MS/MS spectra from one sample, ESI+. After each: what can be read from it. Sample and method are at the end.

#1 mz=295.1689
91.0541 21 C7H7+
117.0697 32 C9H9+
129.0698 9 C10H9+
131.0489 19 C9H7O+
131.0853 13 C10H11+
137.0596 100 C8H9O2+
145.0646 14 C10H9O+
159.0802 11 C11H11O+
163.0751 91 C10H11O2+
171.1166 47 C13H15+
177.0907 56 C11H13O2+
191.1063 27 C12H15O2+
203.1061 5 C13H15O2+ (C7H8 lost)
217.1222 9 C14H17O2+ (C6H6 lost)
263.1752 4
295.1690 39 C20H23O2+ (precursor)
ID: The ion is C20H23O2+. Likely class: Diarylheptanoids. Possibly formed in the source. Retention time: 335 s.

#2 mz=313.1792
91.0541 14 C7H7+
105.0698 4 C8H9+
117.0697 7 C9H9+
129.0696 12 C10H9+
131.0490 25 C9H7O+
131.0855 5 C10H11+
137.0595 100 C8H9O2+
163.0751 34 C10H11O2+
171.1166 28 C13H15+
177.0906 6 C11H13O2+
ID: The ion is C20H25O3+. Retention time: 336 s.

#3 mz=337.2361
81.0699 12 C6H9+
95.0854 16 C7H11+
107.0853 15 C8H11+
109.1012 12 C8H13+
119.0853 11 C9H11+
121.0646 24 C8H9O+
123.0800 11
123.1165 15 C9H15+
135.0801 13 C9H11O+
145.1012 12 C11H13+
159.1168 12 C12H15+
161.1320 10 C12H17+
173.1320 11 C13H17+
175.1116 11 C12H15O+
203.1431 13 C14H19O+
255.2104 11 C19H27+ (CH6O4 lost)
273.2205 16 C19H29O+ (CH2O2 + H2O lost)
279.1953 12
283.2050 14 C20H27O+ (3 H2O lost)
301.2157 54 C20H29O2+ (2 H2O lost)
319.2262 100 C20H31O3+ (H2O lost)
337.2370 84 C20H33O4+ (precursor)
ID: Level 3: related to the [M+H]+ ion of 5-[5-(acetyloxymethyl)-1,2,4a-trimethyl-7-oxo-3,4,8,8a-tetrahydro-2H-naphthalen-1-yl]-3-methylpentanoic acid, CC(=O)OCC1=CC(=O)CC2C1(C)CCC(C)C2(C)CCC(C)CC(=O)O, with -C2H2O (-42.0106 Da). (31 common, 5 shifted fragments) Likely C20H32O4, observed as [M+H]+. Likely change: an acetyl group removed. The formula is firmer than the structure. Retention time: 339 s.

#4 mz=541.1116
231.0648 4 C13H11O4+
387.0857 71 C23H15O6+
389.1012 40 C23H17O6+
415.0805 100 C24H15O7+
541.1113 55 C30H21O10+ (precursor)
ID: C30H20O10, seen as [M+H]+. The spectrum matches Volkensiflavone, O=C1c2c(O)cc(O)cc2OC(c2ccc(O)cc2)C1c1c(O)cc(O)c2c(=O)cc(-c3ccc(O)cc3)oc12 (MSI level 2). Retention time: 340 s.

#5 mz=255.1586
109.1010 15 C8H13+
137.0958 6 C9H13O+
139.0751 12 C8H11O2+
149.1323 10 C11H17+
151.1479 9 C11H19+
167.1427 7 C11H19O+ (C3H4O3 lost)
195.1376 100 C12H19O2+ (C2H4O2 lost)
212.0332 11
255.1586 11 C14H23O4+ (precursor)
ID: The ion is C14H23O4+. Retention time: 341 s.

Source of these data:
Mass spectrometer: Q Exactive
Material: NIH natural product standard mixture
Treatment: post-column water (control)
Data set: IIN - NIH Natural Products Post-Column Salt-Addition
MassIVE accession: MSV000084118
